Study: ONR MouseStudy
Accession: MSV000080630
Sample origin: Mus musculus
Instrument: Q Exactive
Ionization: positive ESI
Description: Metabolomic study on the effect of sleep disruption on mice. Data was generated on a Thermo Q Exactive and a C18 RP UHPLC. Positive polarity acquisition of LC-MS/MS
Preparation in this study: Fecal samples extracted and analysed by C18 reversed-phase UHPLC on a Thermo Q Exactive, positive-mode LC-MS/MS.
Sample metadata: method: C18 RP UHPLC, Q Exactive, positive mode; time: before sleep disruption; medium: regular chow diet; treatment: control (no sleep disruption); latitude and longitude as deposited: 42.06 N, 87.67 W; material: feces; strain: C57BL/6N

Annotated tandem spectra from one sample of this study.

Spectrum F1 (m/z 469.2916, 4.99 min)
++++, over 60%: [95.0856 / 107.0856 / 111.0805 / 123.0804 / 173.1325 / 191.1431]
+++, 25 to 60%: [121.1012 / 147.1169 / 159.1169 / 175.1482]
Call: Composition C29H41O5+; not identified further. Estimated probability 0.99.
Peaks:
- 95.0856: C7H11+
- 107.0856: C8H11+
- 111.0805: C7H11O+
- 123.0804: C8H11O+
- 147.1169: C11H15+
- 159.1169: C12H15+
- 173.1325: C13H17+
- 175.1482: C13H19+
- 191.1431: C13H19O+

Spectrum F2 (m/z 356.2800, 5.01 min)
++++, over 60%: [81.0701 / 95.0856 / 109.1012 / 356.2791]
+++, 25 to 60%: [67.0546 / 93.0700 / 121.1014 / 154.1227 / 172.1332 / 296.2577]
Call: Composition C20H38NO4+; not identified further. Estimated probability 0.99.
Peaks:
- 67.0546: C5H7+
- 81.0701: C6H9+
- 93.0700: C7H9+
- 95.0856: C7H11+
- 109.1012: C8H13+
- 154.1227: C9H16NO+
- 172.1332: C9H18NO2+ (loss of C11H20O2)
- 296.2577: C18H34NO2+ (loss of C2H4O2)
- 356.2791: C20H38NO4+ (precursor)

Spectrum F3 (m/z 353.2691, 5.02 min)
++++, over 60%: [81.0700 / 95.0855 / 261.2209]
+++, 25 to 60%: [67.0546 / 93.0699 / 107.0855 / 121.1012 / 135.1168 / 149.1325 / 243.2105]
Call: Likely formula C21H36O4 ([M+H]+, ion C21H37O4+). Estimated probability 0.92.
Peaks:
- 67.0546: C5H7+
- 81.0700: C6H9+
- 93.0699: C7H9+
- 95.0855: C7H11+
- 107.0855: C8H11+
- 135.1168: C10H15+
- 149.1325: C11H17+
- 243.2105: C18H27+ (loss of C3H10O4)
- 261.2209: C18H29O+ (loss of C3H8O3)

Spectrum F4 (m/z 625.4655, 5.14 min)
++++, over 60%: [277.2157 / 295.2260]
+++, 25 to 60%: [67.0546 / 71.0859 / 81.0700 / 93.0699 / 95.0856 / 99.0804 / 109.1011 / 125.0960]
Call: Composition C36H65O8+; not identified further. Estimated probability 0.96.
Peaks:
- 67.0546: C5H7+
- 71.0859: C5H11+
- 81.0700: C6H9+
- 93.0699: C7H9+
- 95.0856: C7H11+
- 99.0804: C6H11O+
- 109.1011: C8H13+
- 125.0960: C8H13O+
- 277.2157: C18H29O2+
- 295.2260: C18H31O3+

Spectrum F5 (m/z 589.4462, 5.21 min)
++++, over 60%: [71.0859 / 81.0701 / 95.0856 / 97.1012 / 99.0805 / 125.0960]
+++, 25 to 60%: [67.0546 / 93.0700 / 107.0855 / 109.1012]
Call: Composition C36H61O6+; not identified further. Estimated probability 0.99.
Peaks:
- 67.0546: C5H7+
- 71.0859: C5H11+
- 81.0701: C6H9+
- 93.0700: C7H9+
- 95.0856: C7H11+
- 97.1012: C7H13+
- 99.0805: C6H11O+
- 107.0855: C8H11+
- 109.1012: C8H13+
- 125.0960: C8H13O+

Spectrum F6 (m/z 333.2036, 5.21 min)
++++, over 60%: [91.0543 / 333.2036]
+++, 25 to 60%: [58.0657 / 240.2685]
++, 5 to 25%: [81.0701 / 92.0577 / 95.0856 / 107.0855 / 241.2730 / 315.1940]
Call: Composition C18H30NaO4+; not identified further. Another ion of the same compound would help confirm this. Estimated probability 0.97.
Peaks:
- 81.0701: C6H9+
- 91.0543: C7H7+
- 95.0856: C7H11+
- 107.0855: C8H11+
- 315.1940: C18H28NaO3+ (loss of H2O)
- 333.2036: C18H30NaO4+ (precursor)

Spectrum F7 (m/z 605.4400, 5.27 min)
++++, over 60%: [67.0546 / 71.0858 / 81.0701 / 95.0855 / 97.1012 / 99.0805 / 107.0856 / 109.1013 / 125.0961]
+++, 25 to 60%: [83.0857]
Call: Composition C36H61O7+; not identified further. Estimated probability 0.93.
Peaks:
- 67.0546: C5H7+
- 71.0858: C5H11+
- 81.0701: C6H9+
- 83.0857: C6H11+
- 95.0855: C7H11+
- 97.1012: C7H13+
- 99.0805: C6H11O+
- 107.0856: C8H11+
- 109.1013: C8H13+
- 125.0961: C8H13O+

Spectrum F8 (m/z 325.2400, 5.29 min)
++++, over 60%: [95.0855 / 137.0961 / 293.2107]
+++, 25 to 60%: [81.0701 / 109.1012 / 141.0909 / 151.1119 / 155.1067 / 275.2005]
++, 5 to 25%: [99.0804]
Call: Composition C19H33O4+; not identified further. Estimated probability 1.00.
Peaks:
- 81.0701: C6H9+
- 95.0855: C7H11+
- 99.0804: C6H11O+
- 109.1012: C8H13+
- 137.0961: C9H13O+ (loss of C10H20O3)
- 141.0909: C8H13O2+ (loss of C11H20O2)
- 151.1119: C10H15O+ (loss of C9H18O3)
- 155.1067: C9H15O2+ (loss of C10H18O2)
- 275.2005: C18H27O2+ (loss of CH6O2)
- 293.2107: C18H29O3+ (loss of CH4O)

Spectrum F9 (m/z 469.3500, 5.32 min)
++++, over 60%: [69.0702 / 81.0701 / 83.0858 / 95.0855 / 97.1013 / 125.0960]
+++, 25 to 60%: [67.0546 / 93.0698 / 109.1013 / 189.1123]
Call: Formula only (level 4): C27H48O6, [M+H]+.
Peaks:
- 67.0546: C5H7+
- 69.0702: C5H9+
- 81.0701: C6H9+
- 83.0858: C6H11+
- 93.0698: C7H9+
- 95.0855: C7H11+
- 97.1013: C7H13+
- 109.1013: C8H13+
- 125.0960: C8H13O+
- 189.1123: C9H17O4+

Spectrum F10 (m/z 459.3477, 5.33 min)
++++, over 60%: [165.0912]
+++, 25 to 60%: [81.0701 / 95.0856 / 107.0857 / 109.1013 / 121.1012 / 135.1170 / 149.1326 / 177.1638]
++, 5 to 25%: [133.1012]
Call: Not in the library, but it fragments like Ergosterol peroxide (CC(C)C(C)C=CC(C)C1CCC2C1(C)CCC1C23C=CC2(CC(O)CCC12C)OO3) offset by +30.0106 = +CH2O. So [M+H]+ of C29H46O4. The formula is firmer than the structure.
Peaks:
- 81.0701: C6H9+
- 95.0856: C7H11+
- 107.0857: C8H11+
- 109.1013: C8H13+
- 135.1170: C10H15+
- 149.1326: C11H17+
- 165.0912: C10H13O2+
- 177.1638: C13H21+

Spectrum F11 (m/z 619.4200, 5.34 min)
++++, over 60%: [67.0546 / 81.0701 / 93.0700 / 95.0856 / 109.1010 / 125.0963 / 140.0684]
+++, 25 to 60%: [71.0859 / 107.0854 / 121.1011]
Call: Composition C36H59O8+; not identified further. Estimated probability 0.92.
Peaks:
- 67.0546: C5H7+
- 71.0859: C5H11+
- 81.0701: C6H9+
- 93.0700: C7H9+
- 95.0856: C7H11+
- 107.0854: C8H11+
- 109.1010: C8H13+
- 125.0963: C8H13O+

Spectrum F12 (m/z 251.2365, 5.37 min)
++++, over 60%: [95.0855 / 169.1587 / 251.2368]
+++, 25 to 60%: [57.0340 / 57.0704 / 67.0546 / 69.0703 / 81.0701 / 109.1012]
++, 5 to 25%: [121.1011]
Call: Composition C17H31O+; not identified further. Likely class: Organooxygen compounds. Estimated probability 1.00.
Peaks:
- 57.0340: C3H5O+ (loss of C14H26)
- 57.0704: C4H9+ (loss of C13H22O)
- 67.0546: C5H7+ (loss of C12H24O)
- 69.0703: C5H9+ (loss of C12H22O)
- 81.0701: C6H9+ (loss of C11H22O)
- 95.0855: C7H11+ (loss of C10H20O)
- 109.1012: C8H13+ (loss of C9H18O)
- 169.1587: C11H21O+ (loss of C6H10)
- 251.2368: C17H31O+ (precursor)

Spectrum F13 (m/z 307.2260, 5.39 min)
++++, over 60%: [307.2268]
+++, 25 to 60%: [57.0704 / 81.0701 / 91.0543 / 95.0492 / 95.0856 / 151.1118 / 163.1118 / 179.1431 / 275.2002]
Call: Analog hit: FA 18:3;O2 | [M+H-H2O]+ | delta +14.0157 | +CH2. Ion formula C19H31O3+. Most simply one more CH2 (methylated form or homolog), position undetermined. The link is tentative.
Peaks:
- 81.0701: C6H9+
- 91.0543: C7H7+
- 95.0492: C6H7O+
- 95.0856: C7H11+
- 151.1118: C10H15O+ (loss of C9H16O2)
- 163.1118: C11H15O+ (loss of C8H16O2)
- 179.1431: C12H19O+ (loss of C7H12O2)
- 275.2002: C18H27O2+ (loss of CH4O)
- 307.2268: C19H31O3+ (precursor)

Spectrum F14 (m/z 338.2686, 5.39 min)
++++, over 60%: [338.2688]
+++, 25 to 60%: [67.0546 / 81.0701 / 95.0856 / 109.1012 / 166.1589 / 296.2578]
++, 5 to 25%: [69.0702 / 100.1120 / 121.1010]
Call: Composition C20H36NO3+; not identified further. Estimated probability 1.00.
Peaks:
- 67.0546: C5H7+
- 69.0702: C5H9+
- 81.0701: C6H9+
- 95.0856: C7H11+
- 100.1120: C6H14N+
- 109.1012: C8H13+
- 166.1589: C11H20N+ (loss of C9H16O3)
- 296.2578: C18H34NO2+ (loss of C2H2O)
- 338.2688: C20H36NO3+ (precursor)

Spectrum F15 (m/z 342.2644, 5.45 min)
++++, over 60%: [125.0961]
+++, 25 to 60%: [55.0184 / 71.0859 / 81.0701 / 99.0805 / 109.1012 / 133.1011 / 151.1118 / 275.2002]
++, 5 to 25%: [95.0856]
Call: Likely formula C19H32O4 ([M+NH4]+, ion C19H36NO4+). Estimated probability 0.95.
Peaks:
- 55.0184: C3H3O+
- 71.0859: C5H11+
- 81.0701: C6H9+
- 95.0856: C7H11+
- 99.0805: C6H11O+
- 109.1012: C8H13+
- 125.0961: C8H13O+
- 151.1118: C10H15O+ (loss of C9H21NO3)
- 275.2002: C18H27O2+ (loss of CH9NO2)

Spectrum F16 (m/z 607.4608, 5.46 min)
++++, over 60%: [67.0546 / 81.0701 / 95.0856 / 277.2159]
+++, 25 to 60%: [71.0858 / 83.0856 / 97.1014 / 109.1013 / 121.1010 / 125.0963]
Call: Composition C36H63O7+; not identified further. Another ion of the same compound would help confirm this. Estimated probability 0.93.
Peaks:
- 67.0546: C5H7+
- 71.0858: C5H11+
- 81.0701: C6H9+
- 83.0856: C6H11+
- 95.0856: C7H11+
- 97.1014: C7H13+
- 109.1013: C8H13+
- 125.0963: C8H13O+
- 277.2159: C18H29O2+

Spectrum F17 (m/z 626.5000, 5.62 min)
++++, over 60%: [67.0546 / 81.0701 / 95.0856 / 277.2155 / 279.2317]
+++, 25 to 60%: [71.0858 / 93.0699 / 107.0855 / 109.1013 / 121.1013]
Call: Likely formula C36H64O7 ([M+NH4]+, ion C36H68NO7+). Likely class: Fatty Acyls. Estimated probability 0.93.
Peaks:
- 67.0546: C5H7+
- 71.0858: C5H11+
- 81.0701: C6H9+
- 93.0699: C7H9+
- 95.0856: C7H11+
- 107.0855: C8H11+
- 109.1013: C8H13+
- 277.2155: C18H29O2+
- 279.2317: C18H31O2+

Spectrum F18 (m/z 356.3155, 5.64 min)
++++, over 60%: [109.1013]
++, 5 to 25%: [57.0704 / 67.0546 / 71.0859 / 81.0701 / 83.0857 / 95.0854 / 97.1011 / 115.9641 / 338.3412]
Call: Composition C21H42NO3+; not identified further. Estimated probability 1.00.
Peaks:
- 57.0704: C4H9+
- 67.0546: C5H7+
- 71.0859: C5H11+
- 81.0701: C6H9+
- 83.0857: C6H11+
- 95.0854: C7H11+
- 97.1011: C7H13+
- 109.1013: C8H13+
